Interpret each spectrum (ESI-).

{"SpectrumId": "S1", "ChargeState": "1-", "ParentMz": 479.3739, "masses": [165.0912, 479.3740, 435.3860, 108.0203, 60.9642, 209.0813, 187.1199, 67.0539], "heights": [100, 98, 63, 32, 8, 8, 7, 6], "assignment": ["C10H13O2-", "C29H51O5- precursor", "", "", "", "C11H13O4-", "", ""]}
Annotation: The ion is C29H51O5-. Elutes at 710 s. Collision energy 21.5.

{"SpectrumId": "S2", "ChargeState": "1-", "ParentMz": 209.1177, "masses": [209.1177, 195.1018, 179.1068, 177.0910, 176.8579, 177.8589, 152.0830, 181.0860, 121.0282, 164.8951, 165.1268], "heights": [100, 8, 6, 4, 3, 2, 1, 1, 1, 1, 1], "assignment": ["C12H17O3- precursor", "C11H15O3-", "C11H15O2-", "C11H13O2-", "", "", "", "C10H13O3-", "", "", ""]}
Annotation: The ion is C12H17O3-. Possibly formed in the source. Elutes at 71 s. Collision energy 21.5.

{"SpectrumId": "S3", "ChargeState": "1-", "ParentMz": 367.2856, "masses": [367.2851, 323.2952, 255.0455, 56.9124, 64.0853, 53.0053, 55.9506], "heights": [100, 12, 2, 2, 2, 1, 1], "assignment": ["C22H39O4- precursor", "C21H39O2-", "", "", "", "", ""]}
Annotation: Ion C22H39O4-, likely [M-H]- of C22H40O4; structure open. Elutes at 409 s. Collision energy 21.5.
Chance of each structure for C22H40O4 [M-H]-: Octadecyl fumarate, CCCCCCCCCCCCCCCCCCOC(=O)C=CC(=O)O, p=0.35 | 2,3-di(nonyl)but-2-enedioic acid, CCCCCCCCCC(C(=O)O)=C(CCCCCCCCC)C(=O)O, p=0.03 | something else, p=0.62

{"SpectrumId": "S4", "ChargeState": "1-", "ParentMz": 610.4085, "masses": [550.3875, 325.3120, 162.9068, 366.3346], "heights": [100, 29, 3, 3], "assignment": ["C28H57NO7P-", "", "", ""]}
Annotation: The ion is C30H61NO9P-. Elutes at 488 s. Collision energy 21.5.

{"SpectrumId": "S5", "ChargeState": "1-", "ParentMz": 327.2542, "masses": [281.2479, 75.0071, 327.2539, 83.0485, 87.9157, 149.8647, 92.8649], "heights": [100, 48, 32, 16, 14, 11, 10], "assignment": ["C18H33O2-", "", "C19H35O4- precursor", "", "", "", ""]}
Annotation: The ion is C19H35O4-. Likely class: Fatty Acyls. Elutes at 428 s. Collision energy 21.5.

{"SpectrumId": "S6", "ChargeState": "1-", "ParentMz": 762.4350, "masses": [247.1699, 702.4133, 472.2440, 203.1800, 53.0135, 119.9349], "heights": [100, 35, 8, 7, 5, 4], "assignment": ["C16H23O2-", "C39H61NO8P-", "", "C15H23-", "", ""]}
Annotation: Fragments are those of a phosphatidylcholine. Mass fits PC 16:4_16:4, C40H64NO8P, as [M+HCOO]-. Elutes at 381 s. Collision energy 21.5.

{"SpectrumId": "S7", "ChargeState": "1-", "ParentMz": 605.4056, "masses": [605.4050, 531.3696, 513.3558, 394.8081], "heights": [100, 17, 6, 4], "assignment": ["C35H57O8- precursor", "C32H51O6-", "", ""]}
Annotation: The ion is C35H57O8-. Elutes at 472 s. Collision energy 21.5.

{"SpectrumId": "S8", "ChargeState": "1-", "ParentMz": 796.5137, "masses": [736.4921, 279.2328, 249.1857, 277.2171, 251.2013, 474.2617, 504.3103], "heights": [100, 57, 47, 26, 13, 5, 4], "assignment": ["C41H71NO8P-", "C18H31O2-", "C16H25O2-", "C18H29O2-", "C16H27O2-", "C23H41NO7P-", "C25H47NO7P-"]}
Annotation: PC 16:3_18:2, C42H74NO8P, [M+HCOO]-; phosphatidylcholine by its class-specific fragments. Elutes at 597 s. Collision energy 21.5.

{"SpectrumId": "S9", "ChargeState": "1-", "ParentMz": 681.2977, "masses": [287.1503, 509.2235, 101.0594, 129.0545, 185.0808, 407.1548, 425.1687, 551.2346, 593.2813, 96.9587, 293.1761, 467.1784, 662.7958, 141.0908, 143.0333, 185.9988, 287.1823, 60.9767], "heights": [100, 98, 86, 24, 22, 19, 18, 17, 10, 9, 9, 7, 6, 6, 5, 5, 5, 5], "assignment": ["C14H23O6-", "C22H37O13-", "", "", "C9H13O4-", "C17H27O11-", "", "C24H39O14-", "C27H45O14-", "", "C17H25O4-", "", "", "", "", "", "", ""]}
Annotation: Ion C30H49O17-, likely [M+HCOO]- of C29H48O15; structure open. Likely class: Saccharolipids. Elutes at 70 s. Collision energy 21.5.
Chance of each structure for C29H48O15 [M+HCOO]-: CCC(C)C(=O)OC1C(CO)OC(OC2(CO)OC(COC(C)=O)C(O)C2O)C(OC(=O)C(C)CC)C1OC(=O)C(C)CC, p=0.07 | CCCCC(=O)OC1C(CO)OC(OC2(CO)OC(CO)C(OC(C)=O)C2O)C(OC(=O)CCCC)C1OC(=O)CCCC, p=0.05 | CCC(C)C(=O)OC1C(COC(C)=O)OC(OC2(CO)OC(CO)C(O)C2O)C(OC(=O)C(C)CC)C1OC(=O)C(C)CC (in silico), p=0.03 | something else, p=0.85

{"SpectrumId": "S10", "ChargeState": "1-", "ParentMz": 361.1635, "masses": [293.1759, 236.1050, 361.1635, 221.1542, 143.0815, 315.1275, 70.0147, 71.0124, 275.1651], "heights": [100, 57, 50, 32, 16, 9, 6, 4, 2], "assignment": ["C17H25O4-", "C13H16O4-•", "C18H26NaO6- precursor", "C14H21O2-", "", "", "", "CH4NaO2-", ""]}
Annotation: Ion C18H26NaO6-, likely [M-H+HCOONa]- of C17H26O4; structure open. Another ion of the same compound would help confirm this. Elutes at 69 s. Collision energy 21.5.

{"SpectrumId": "S11", "ChargeState": "1-", "ParentMz": 708.4614, "masses": [279.2330, 249.1858, 708.4616, 277.2173, 251.2010, 446.2310, 279.2645, 140.0108, 448.2469], "heights": [100, 58, 41, 36, 13, 5, 3, 2, 2], "assignment": ["C18H31O2-", "C16H25O2-", "C39H67NO8P- precursor", "C18H29O2-", "C16H27O2-", "C21H37NO7P-", "", "", ""]}
Annotation: phosphatidylethanolamine; PE 16:3_18:2; C39H68NO8P; [M-H]-. Elutes at 617 s. Collision energy 21.5.

{"SpectrumId": "S12", "ChargeState": "1-", "ParentMz": 255.1600, "masses": [211.1697, 255.1601, 101.0593, 59.0123, 116.9273, 134.8933, 198.0892, 237.1497, 211.1370, 125.0593, 181.0862, 136.8908, 153.0913, 183.1383, 219.8442, 129.0544], "heights": [100, 67, 30, 19, 7, 7, 5, 4, 3, 3, 3, 3, 2, 2, 2, 2], "assignment": ["C13H23O2-", "C14H23O4- precursor", "", "", "", "", "", "C14H21O3-", "", "", "", "", "", "", "", ""]}
Annotation: The ion is C14H23O4-. Elutes at 77 s. Collision energy 21.5.

{"SpectrumId": "S13", "ChargeState": "1-", "ParentMz": 525.3793, "masses": [525.3799, 281.2483, 261.1336, 243.1239, 125.0960, 187.0966, 283.2739, 497.0232, 449.0892, 115.8397, 236.8162], "heights": [100, 82, 70, 64, 63, 26, 10, 10, 9, 8, 8], "assignment": ["C30H53O7- precursor", "C18H33O2-", "C12H21O6-", "C12H19O5-", "", "C9H15O4-", "", "", "", "", ""]}
Annotation: The ion is C30H53O7-. Elutes at 438 s. Collision energy 21.5.

{"SpectrumId": "S14", "ChargeState": "1-", "ParentMz": 708.4606, "masses": [281.2485, 247.1698, 708.4604, 478.2936, 203.1795, 563.3524], "heights": [100, 52, 31, 5, 5, 3], "assignment": ["C18H33O2-", "C16H23O2-", "C39H67NO8P- precursor", "C23H45NO7P-", "C15H23-", ""]}
Annotation: [M-H]- of PE 34:5, C39H68NO8P. Elutes at 661 s. Collision energy 21.5.

{"SpectrumId": "S15", "ChargeState": "1-", "ParentMz": 429.3585, "masses": [383.3523, 272.1414, 265.2888, 99.0074, 169.1109, 186.1646, 84.9650, 207.1650, 121.9977], "heights": [100, 12, 12, 11, 11, 10, 10, 10, 10], "assignment": ["C24H47O3-", "", "", "", "", "", "", "", ""]}
Annotation: The ion is C25H49O5-. Elutes at 773 s. Collision energy 21.5.

{"SpectrumId": "S16", "ChargeState": "1-", "ParentMz": 832.5349, "masses": [772.5132, 309.2077, 255.2325, 786.5297, 209.1176, 770.6019, 480.3069, 291.1971, 771.6036, 465.9393, 323.2220, 117.0853], "heights": [100, 27, 19, 11, 7, 5, 5, 5, 5, 5, 5, 4], "assignment": ["C41H75NO10P-", "C18H29O4-", "C16H31O2-", "C42H77NO10P-", "C12H17O3-", "", "", "C18H27O3-", "", "", "C19H31O4-", ""]}
Annotation: The ion is C43H79NO12P-. Elutes at 497 s. Collision energy 21.5.

{"SpectrumId": "S17", "ChargeState": "1-", "ParentMz": 319.1762, "masses": [157.0859, 115.0751, 273.1706, 275.2011, 129.0905, 85.0642, 275.1660, 177.1284], "heights": [100, 7, 4, 3, 3, 3, 2, 2], "assignment": ["C8H13O3-", "", "C14H25O5-", "", "", "", "", ""]}
Annotation: The ion is C15H27O7-. Elutes at 71 s. Collision energy 21.5.

{"SpectrumId": "S18", "ChargeState": "1-", "ParentMz": 621.4371, "masses": [69.0349, 69.0391, 577.5789, 64.0618], "heights": [100, 52, 6, 5], "assignment": ["C4H5O-", "", "", ""]}
Annotation: The ion is C36H61O8-. Elutes at 629 s. Collision energy 21.5.
Chance of each structure for C35H60O6 [M+HCOO]-: Daucosterol, CCC(CCC(C)C1CCC2C3CC=C4CC(OC5OC(CO)C(O)C(O)C5O)CCC4(C)C3CCC12C)C(C)C, p=0.30 | something else, p=0.70

{"SpectrumId": "S19", "ChargeState": "1-", "ParentMz": 345.2069, "masses": [299.2013, 149.9357, 280.9814, 150.9158, 92.9286, 232.1676], "heights": [100, 22, 15, 11, 11, 11], "assignment": ["C20H27O2-", "", "", "", "", ""]}
Annotation: The ion is C21H29O4-. Elutes at 196 s. Collision energy 21.5.

{"SpectrumId": "S20", "ChargeState": "1-", "ParentMz": 271.2279, "masses": [271.2278, 225.2216, 59.0121, 99.9242], "heights": [100, 3, 1, 1], "assignment": ["C16H31O3- precursor", "C15H29O-", "", ""]}
Annotation: The ion is C16H31O3-. Elutes at 266 s. Collision energy 21.5.

{"SpectrumId": "S21", "ChargeState": "1-", "ParentMz": 663.4034, "masses": [279.2326, 415.2263, 247.1696, 383.1629, 152.9950, 663.4009, 433.2358, 78.9574, 401.1737, 502.9245, 83.1130, 124.1051], "heights": [100, 73, 66, 60, 54, 36, 26, 20, 18, 9, 8, 6], "assignment": ["C18H31O2-", "C21H36O6P-", "C16H23O2-", "C19H28O6P-", "C3H6O5P-", "C37H60O8P- precursor", "C21H38O7P-", "", "C19H30O7P-", "", "", ""]}
Annotation: Fragments are those of a phosphatidic acid. Mass fits PA 16:4_18:2, C37H61O8P, as [M-H]-. Elutes at 570 s. Collision energy 21.5.

{"SpectrumId": "S22", "ChargeState": "1-", "ParentMz": 730.5111, "masses": [684.5055, 504.4421, 89.0229, 119.0336, 179.0554, 101.0225, 76.0580, 641.5800, 396.0183, 711.3326, 55.9382], "heights": [100, 20, 14, 12, 9, 8, 7, 7, 6, 6, 5], "assignment": ["C38H70NO9-", "C32H58NO3-", "", "", "C6H11O6-", "", "", "", "", "", ""]}
Annotation: The ion is C39H72NO11-. Elutes at 612 s. Collision energy 21.5.

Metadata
Sample origin: Solanum lycopersicum
Instrument: Thermo Q Exactive Plus Orbitrap
Method: C30 reversed phase, negative mode
Treatment: hypoxia (48 h waterlogging)
Material: roots
Strain: Moneymaker
Extract: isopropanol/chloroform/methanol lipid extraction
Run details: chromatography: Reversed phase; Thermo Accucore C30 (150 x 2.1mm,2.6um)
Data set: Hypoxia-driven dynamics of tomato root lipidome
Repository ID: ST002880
